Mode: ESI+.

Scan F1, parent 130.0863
strong (>30%): 83.0494 [C5H7O+ loss of CH5NO] 84.0446 [C4H6NO+ loss of C2H6O] 84.0810 [C5H10N+ loss of CH2O2] 88.9527 97.0077 112.0758 [C6H10NO+ loss of H2O] 130.0864 [precursor]
medium (5-30%): 55.0548 [C4H7+ loss of C2H5NO2] 57.0340 [C3H5O+ loss of C3H7NO] 57.0704 [C4H9+ loss of C2H3NO2] 67.0547 [C5H7+ loss of CH5NO2] 84.9599 85.0649 [C5H9O+ loss of CH3NO] 88.0758 [C4H10NO+ loss of C2H2O] 89.9399 90.9034 95.0492 [C6H7O+ loss of H2O + NH3] 101.0597 [C5H9O2+ loss of CH3N] 102.0914 [C5H12NO+ loss of CO] 107.9505 120.0236 125.9610
Interpretation: The ion is C6H12NO2+. RT 88 s.
Structure candidates for C6H11NO2 [M+H]+, most likely first: 9% Nipecotic acid, O=C(O)C1CCCNC1; 4% 3-(hydroxymethyl)-3-methylpyrrolidin-2-one, CC1(CO)CCNC1=O; 4% Isonipecotic acid, O=C(O)C1CCNCC1; 83% other

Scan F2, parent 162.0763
strong (>30%): 61.0289 [C2H5O2+] 69.0339 [C4H5O+ loss of C2H7NO3] 73.0287 [C3H5O2+ loss of C3H7NO2] 74.0603 [C3H8NO+ loss of C3H4O3] 84.9598 85.0286 [C4H5O2+ loss of C2H7NO2] 99.0441 [C5H7O2+ loss of CH5NO2] 116.0707 [C5H10NO2+ loss of CH2O2] 117.0547 [C5H9O3+ loss of CH3NO] 134.0812 [C5H12NO3+ loss of CO] 144.0657 [C6H10NO3+ loss of H2O] 162.0760 [precursor]
medium (5-30%): 57.0340 [C3H5O+] 60.0449 [C2H6NO+] 71.0494 [C4H7O+ loss of C2H5NO3] 81.0338 [C5H5O+ loss of CH7NO3] 91.0390 [C3H7O3+ loss of C3H5NO] 96.0444 [C5H6NO+ loss of CH6O3] 97.0284 [C5H5O2+ loss of CH7NO2] 98.0601 [C5H8NO+ loss of CH2O2 + H2O] 127.0390 [C6H7O3+ loss of H2O + NH3] 145.0495 [C6H9O4+ loss of NH3]
Interpretation: C6H12NO4+ fits the precursor and fragments; [M+H]+ of C6H11NO4. Structure not assigned. RT 89 s.

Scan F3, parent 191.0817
strong (>30%): 191.0817 [precursor]
medium (5-30%): 58.0657 81.0337 [C5H5O+] 83.0491 [C5H7O+] 84.9599 96.0444 [C5H6NO+ loss of C5H5NO] 97.0286 [C5H5O2+ loss of C5H6N2] 108.0445 [C6H6NO+ loss of C4H5NO] 111.0443 [C6H7O2+ loss of C4H4N2] 116.9432 122.0601 [C7H8NO+ loss of C3H3NO] 133.0649 [C9H9O+ loss of CH2N2O] 145.0761 [C9H9N2+ loss of CH2O2] 162.0766 163.0869 [C9H11N2O+ loss of CO] 164.0709 [C9H10NO2+ loss of HCN] 164.1076 165.0554 172.0972 173.0713 [C10H9N2O+ loss of H2O] 174.0548 [C10H8NO2+ loss of NH3] 175.0869
Interpretation: The ion is C10H11N2O2+. RT 93 s.

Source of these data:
Organism or sample type: Homo sapiens
MS platform: Q Exactive
Material: human milk
Tags: Human milk, Breastmilk
